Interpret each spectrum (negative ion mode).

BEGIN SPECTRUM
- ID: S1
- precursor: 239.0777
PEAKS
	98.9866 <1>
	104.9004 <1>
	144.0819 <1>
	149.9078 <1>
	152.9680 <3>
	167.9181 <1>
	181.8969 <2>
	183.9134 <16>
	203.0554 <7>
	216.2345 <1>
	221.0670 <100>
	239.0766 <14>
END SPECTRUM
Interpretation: No annotation.

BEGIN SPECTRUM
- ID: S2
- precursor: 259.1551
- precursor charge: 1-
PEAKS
	59.0134 <33> C2H3O2-
	69.8849 <4>
	102.9489 <3>
	146.9384 <3>
	179.1438 <3>
	190.9291 <3>
	197.1549 <36> C12H21O2-
	199.1339 <100> C11H19O3-
	221.8419 <3>
	241.1440 <8> C13H21O4-
	259.1552 <58> C13H23O5- precursor
END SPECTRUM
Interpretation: Ion formula C13H23O5-; adduct and structure open. Class: Hydroxy acids and derivatives. Estimated probability 1.00.

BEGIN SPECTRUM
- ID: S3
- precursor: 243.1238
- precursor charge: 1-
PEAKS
	59.0133 <21> C2H3O2-
	69.8940 <22>
	69.9627 <21>
	71.0134 <5> C3H3O2-
	111.0808 <3> C7H11O-
	113.0244 <13> C5H5O3-
	143.0707 <3> C7H11O3-
	146.9613 <15>
	171.1022 <6> C9H15O3-
	174.9564 <15>
	181.1234 <7> C11H17O2-
	183.1025 <16> C10H15O3-
	199.1333 <29> C11H19O3-
	207.1021 <11> C12H15O3-
	225.1133 <46> C12H17O4-
	243.1240 <100> C12H19O5- precursor
END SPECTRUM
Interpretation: Ion formula C12H19O5-; adduct and structure open. Estimated probability 1.00.

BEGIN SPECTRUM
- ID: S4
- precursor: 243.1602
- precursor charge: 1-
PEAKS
	57.8899 <8>
	59.0133 <100> C2H3O2-
	94.0751 <7>
	116.9233 <7>
END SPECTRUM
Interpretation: Ion C13H23O4-, likely [M-H]- of C13H24O4; structure open. Estimated probability 0.98.

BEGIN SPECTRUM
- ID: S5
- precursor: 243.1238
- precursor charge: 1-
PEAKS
	57.0341 <4>
	61.9878 <2>
	69.9937 <9>
	71.0496 <4> C4H7O-
	71.8788 <2>
	75.8916 <2>
	83.0048 <2>
	84.9682 <2>
	99.0085 <23> C4H3O3- (*C(=O)CCC(=O)O)
	125.0974 <2> C8H13O-
	146.9606 <5>
	163.1121 <3> C11H15O-
	174.9554 <4>
	181.1231 <19> C11H17O2-
	199.1333 <10> C11H19O3-
	207.1023 <33> C12H15O3-
	225.1132 <78> C12H17O4-
	243.1235 <100> C12H19O5- precursor
END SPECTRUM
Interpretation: Level 2: 4-Oxododecanedioic acid | C12H20O5 | [M-H]- | O=C(O)CCCCCCCC(=O)CCC(=O)O. Compound class: Organic acids and derivatives / Keto acids and derivatives.

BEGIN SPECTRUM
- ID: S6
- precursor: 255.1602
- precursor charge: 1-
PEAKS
	57.0340 <6> C3H5O-
	59.0134 <5> C2H3O2-
	69.9372 <2>
	69.9714 <2>
	71.0135 <1>
	71.0499 <8> C4H7O-
	83.0500 <6> C5H7O-
	85.0657 <2> C5H9O-
	115.0400 <24> C5H7O3-
	127.0401 <2>
	127.1129 <3> C8H15O-
	193.1597 <57> C13H21O-
	194.1628 <11>
	211.1699 <9> C13H23O2-
	219.8451 <5>
	237.1499 <51> C14H21O3-
	238.1528 <14>
	255.1602 <100> C14H23O4- precursor
END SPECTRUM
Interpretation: Ion C14H23O4-, likely [M-H]- of C14H24O4; structure open. Estimated probability 0.98.

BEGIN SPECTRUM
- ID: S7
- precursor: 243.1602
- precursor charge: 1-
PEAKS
	59.0134 <100> C2H3O2-
	93.0026 <6>
	118.9665 <5>
	146.9609 <24>
	174.9557 <24>
	243.1594 <32> C13H23O4- precursor
END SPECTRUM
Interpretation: Ion formula C13H23O4-; adduct and structure open. Estimated probability 1.00.

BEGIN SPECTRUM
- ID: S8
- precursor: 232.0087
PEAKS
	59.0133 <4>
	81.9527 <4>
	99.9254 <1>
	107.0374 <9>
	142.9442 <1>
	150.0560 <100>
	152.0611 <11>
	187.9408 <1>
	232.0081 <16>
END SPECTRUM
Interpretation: No confident match or formula.

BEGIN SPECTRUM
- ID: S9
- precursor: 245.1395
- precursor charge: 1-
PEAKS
	59.0134 <36> C2H3O2-
	69.9614 <4>
	165.0918 <2>
	165.1279 <3>
	183.1391 <35> C11H19O2-
	185.1182 <100> C10H17O3-
	227.1289 <5> C12H19O4-
	245.1392 <52> C12H21O5- precursor
END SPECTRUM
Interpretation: Ion formula C12H21O5-; adduct and structure open. Class: Hydroxy acids and derivatives. Estimated probability 1.00.

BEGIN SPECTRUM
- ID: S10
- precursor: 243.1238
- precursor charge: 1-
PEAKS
	59.0133 <100> C2H3O2-
	66.0780 <22>
	163.0398 <21> C9H7O3-
	174.9554 <22>
	183.1020 <44> C10H15O3-
	208.1959 <18>
	243.1227 <29> C12H19O5- precursor
END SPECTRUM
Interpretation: Ion formula C12H19O5-; adduct and structure open. Estimated probability 0.98.

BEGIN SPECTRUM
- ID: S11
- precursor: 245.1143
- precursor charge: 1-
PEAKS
	84.0451 <2>
	89.9164 <2>
	96.0573 <2>
	116.0717 <81> C5H10NO2-
	127.0881 <2>
	128.0354 <100> C5H6NO3-
	183.1134 <4>
	209.0930 <9> C10H13N2O3-
	227.1037 <8> C10H15N2O4-
	245.1151 <15> C10H17N2O5- precursor
END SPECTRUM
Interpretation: Ion formula C10H17N2O5-; adduct and structure open. Class: Carboxylic acids and derivatives. Estimated probability 1.00.

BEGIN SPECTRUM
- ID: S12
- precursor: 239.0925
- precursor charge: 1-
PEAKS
	96.9595 <2>
	107.0498 <1> C7H7O-
	135.0809 <3> C9H11O-
	149.0970 <3> C10H13O-
	151.1127 <61> C10H15O-
	183.9126 <2>
	195.1026 <100> C11H15O3-
	239.0915 <22> C12H15O5- precursor
END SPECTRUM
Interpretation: Putatively CMPF (C12H16O5, [M-H]-): CCCc1oc(CCC(=O)O)c(C(=O)O)c1C. Belongs to Fatty Acyls.

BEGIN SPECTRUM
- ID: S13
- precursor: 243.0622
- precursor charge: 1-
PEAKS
	69.9660 <1>
	110.0247 <15> C5H4NO2-
	140.0354 <10> C6H6NO3-
	153.0305 <100> C6H5N2O3-
	183.0410 <10> C7H7N2O4-
	243.0623 <12> C9H11N2O6- precursor
END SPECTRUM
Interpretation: Ion formula C9H11N2O6-; adduct and structure open. Class: Nucleoside and nucleotide analogues. Estimated probability 1.00.

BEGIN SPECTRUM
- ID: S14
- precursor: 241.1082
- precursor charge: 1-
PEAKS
	57.0341 <72> C3H5O-
	58.9331 <7>
	59.0133 <13> C2H3O2-
	69.9605 <33>
	71.0498 <11> C4H7O-
	72.0916 <7>
	83.0502 <25> C5H7O-
	109.0658 <80> C7H9O-
	115.0399 <100> C5H7O3-
	121.0659 <11> C8H9O-
	127.0398 <8> C6H7O3-
	161.0974 <9> C11H13O-
	179.1063 <7>
	205.0871 <8> C12H13O3-
	223.0967 <30> C12H15O4-
	241.1076 <9> C12H17O5- precursor
END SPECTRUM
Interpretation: Ion formula C12H17O5-; adduct and structure open. Estimated probability 1.00.

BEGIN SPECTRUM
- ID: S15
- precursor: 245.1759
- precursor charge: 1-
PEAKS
	59.0134 <20> C2H3O2-
	185.1550 <2> C11H21O2-
	204.1528 <2>
	207.0158 <2>
	227.1647 <10> C13H23O3-
	243.1608 <3>
	245.1758 <100> C13H25O4- precursor
END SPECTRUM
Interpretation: Ion formula C13H25O4-; adduct and structure open. Estimated probability 0.99.

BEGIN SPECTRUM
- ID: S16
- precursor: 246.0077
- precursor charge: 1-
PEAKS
	69.9943 <2>
	79.9570 <2>
	94.0298 <1>
	122.0251 <2>
	124.0402 <9> C6H6NO2-
	166.0509 <100> C8H8NO3-
	246.0078 <25> C8H8NO6S- precursor
END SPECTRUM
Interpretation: Ion C8H8NO6S-, likely [M-H]- of C8H9NO6S; structure open. Class: Organic sulfuric acids and derivatives. Estimated probability 1.00.

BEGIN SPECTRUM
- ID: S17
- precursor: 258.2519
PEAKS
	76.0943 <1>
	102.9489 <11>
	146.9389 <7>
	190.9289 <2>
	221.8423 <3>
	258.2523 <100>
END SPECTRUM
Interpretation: No confident match or formula.

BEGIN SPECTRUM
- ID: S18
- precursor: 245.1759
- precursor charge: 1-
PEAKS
	59.0134 <100> C2H3O2-
	65.9432 <2>
	68.9373 <2>
	80.0982 <2>
	96.9599 <2>
	106.0974 <2>
	127.1130 <6> C8H15O-
	158.0304 <2>
	185.1544 <18> C11H21O2-
	245.1760 <19> C13H25O4- precursor
END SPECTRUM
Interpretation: Ion formula C13H25O4-; adduct and structure open. Estimated probability 1.00.

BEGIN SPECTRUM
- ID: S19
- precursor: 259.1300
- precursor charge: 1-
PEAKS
	69.9828 <4>
	82.0296 <2>
	128.0353 <100> C5H6NO3-
	130.0873 <72> C6H12NO2-
	197.1294 <11> C10H17N2O2-
	223.1086 <11> C11H15N2O3-
	241.1193 <17> C11H17N2O4-
	259.1302 <8> C11H19N2O5- precursor
END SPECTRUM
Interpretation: Ion formula C11H19N2O5-; adduct and structure open. Class: Carboxylic acids and derivatives. Estimated probability 1.00.

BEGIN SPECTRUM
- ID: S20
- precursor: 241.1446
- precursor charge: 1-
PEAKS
	71.0499 <30> C4H7O-
	83.0501 <29> C5H7O-
	113.0973 <15> C7H13O-
	115.0400 <100> C5H7O3-
	150.9152 <11>
	151.1131 <12> C10H15O-
	179.1434 <29> C12H19O-
	223.1344 <13> C13H19O3-
	241.1451 <10> C13H21O4- precursor
END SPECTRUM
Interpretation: Ion C13H21O4-, likely [M-H]- of C13H22O4; structure open. Estimated probability 0.99.
Possible structures for C13H22O4 [M-H]- (probability): CCCCCC(=O)CCCC(=O)CCC(=O)O (in silico), p=0.14; other, p=0.86

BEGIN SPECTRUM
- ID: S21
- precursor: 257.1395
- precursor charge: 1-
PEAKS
	57.9434 <2>
	71.0500 <2>
	99.0084 <2>
	139.1126 <2>
	154.9602 <2>
	166.9603 <4>
	182.9539 <3>
	188.9307 <6>
	195.1393 <22> C12H19O2-
	210.9498 <21>
	211.1706 <2>
	213.1497 <9> C12H21O3-
	219.8455 <9>
	221.1184 <37> C13H17O3-
	221.8425 <22>
	228.9585 <2>
	239.1288 <83> C13H19O4-
	257.1394 <100> C13H21O5- precursor
END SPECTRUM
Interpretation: Ion C13H21O5-, likely [M-H]- of C13H22O5; structure open. Class: Fatty Acyls. Estimated probability 0.98.
Possible structures for C13H22O5 [M-H]- (probability): O=C(O)CCCCCCCCC(=O)CCC(=O)O (in silico), p=0.11; 7-oxotridecanedioic acid, O=C(O)CCCCCC(=O)CCCCCC(=O)O, p=0.04; 6-oxotridecanedioic acid, O=C(O)CCCCCCC(=O)CCCCC(=O)O, p=0.04; other, p=0.81

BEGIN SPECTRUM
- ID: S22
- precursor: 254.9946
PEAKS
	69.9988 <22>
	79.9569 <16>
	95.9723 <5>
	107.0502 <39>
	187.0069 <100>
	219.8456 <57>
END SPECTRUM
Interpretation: Not annotated.

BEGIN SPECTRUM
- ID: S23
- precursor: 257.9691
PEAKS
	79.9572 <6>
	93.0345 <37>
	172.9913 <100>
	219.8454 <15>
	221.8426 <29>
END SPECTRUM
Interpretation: Unknown.

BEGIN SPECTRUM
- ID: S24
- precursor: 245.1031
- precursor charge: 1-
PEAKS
	59.0132 <34> C2H3O2-
	71.0499 <8> C4H7O-
	81.9788 <7>
	83.0500 <9> C5H7O-
	123.0815 <100> C8H11O-
	166.0501 <8>
	167.0715 <72> C9H11O3-
	177.8449 <7>
	183.1023 <30> C10H15O3-
	185.0814 <9> C9H13O4-
	245.1030 <56> C11H17O6- precursor
END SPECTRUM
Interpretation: Ion C11H17O6-, likely [M-H]- of C11H18O6; structure open. Estimated probability 0.93.

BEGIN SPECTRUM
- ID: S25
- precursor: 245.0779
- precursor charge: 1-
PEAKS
	59.0134 <13>
	69.9575 <2>
	69.9829 <3>
	70.0295 <5>
	71.0135 <4>
	84.0090 <100> C3H2NO2-
	110.0246 <11> C5H4NO2-
	112.0401 <35> C5H6NO2-
	113.0354 <28> C4H5N2O2-
	129.0665 <3> C5H9N2O2-
	153.0308 <8>
	155.0360 <11>
	155.0463 <75> C6H7N2O3-
	163.1673 <2>
	174.0407 <7> C6H8NO5-
	219.0752 <2>
	232.7743 <2>
	245.0769 <31> C9H13N2O6- precursor
END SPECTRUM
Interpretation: [M-H]- of C9H14N2O6. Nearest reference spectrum 5,6-Dihydrouridine, O=C1CCN(C2OC(CO)C(O)C2O)C(=O)N1; the fit is partial, so an isomer is as likely. Belongs to Organooxygen compounds.

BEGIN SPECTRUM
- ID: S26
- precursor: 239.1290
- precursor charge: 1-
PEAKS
	59.0134 <1>
	66.9943 <1>
	70.0161 <3>
	70.9821 <2>
	101.0608 <7> C5H9O2-
	109.0658 <3>
	111.0813 <5> C7H11O-
	138.0682 <2>
	139.0402 <5> C7H7O3-
	154.0636 <36> C8H10O3-•
	167.1442 <10> C11H19O-
	179.1078 <4>
	181.8972 <1>
	182.0585 <2>
	183.9126 <3>
	195.1391 <100> C12H19O2-
	239.1281 <3> C13H19O4- precursor
END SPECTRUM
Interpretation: Ion C13H19O4-, likely [M-H]- of C13H20O4; structure open. Estimated probability 0.99.
Possible structures for C13H20O4 [M-H]- (probability): CC(C)CC(=O)C1=C(O)C(CC(C)C)OC1=O, p=0.07; CC(C)(C)C(=O)C1(O)OC(=O)C=C1C(C)(C)C (in silico), p=0.07; other, p=0.86

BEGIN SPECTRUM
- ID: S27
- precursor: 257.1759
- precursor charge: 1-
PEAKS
	59.0134 <100> C2H3O2-
	69.9862 <4>
	70.0058 <1>
	71.0499 <1>
	102.9486 <9>
	115.0400 <1>
	139.1131 <1>
	146.9388 <9>
	190.9279 <2>
	195.1755 <28> C13H23O-
	196.1784 <2>
	197.1542 <9> C12H21O2-
	210.9496 <4>
	221.8412 <5>
	239.1649 <30> C14H23O3-
	240.1692 <2>
	257.1758 <79> C14H25O4- precursor
END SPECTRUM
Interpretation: Ion C14H25O4-, likely [M-H]- of C14H26O4; structure open. Class: Fatty Acyls. Estimated probability 0.98.

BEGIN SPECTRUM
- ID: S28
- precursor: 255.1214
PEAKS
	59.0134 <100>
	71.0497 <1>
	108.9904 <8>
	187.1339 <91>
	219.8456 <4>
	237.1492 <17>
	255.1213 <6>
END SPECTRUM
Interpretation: Not annotated.

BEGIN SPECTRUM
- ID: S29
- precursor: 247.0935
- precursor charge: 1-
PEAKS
	74.0243 <23> C2H4NO2-
	118.0508 <21> C4H8NO3-
	128.0356 <100> C5H6NO3-
	141.0666 <45> C6H9N2O2-
	146.0465 <9> C5H8NO4-
	185.0564 <45> C7H9N2O4-
END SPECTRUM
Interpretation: Ion formula C9H15N2O6-; adduct and structure open. Class: Carboxylic acids and derivatives. Estimated probability 1.00.
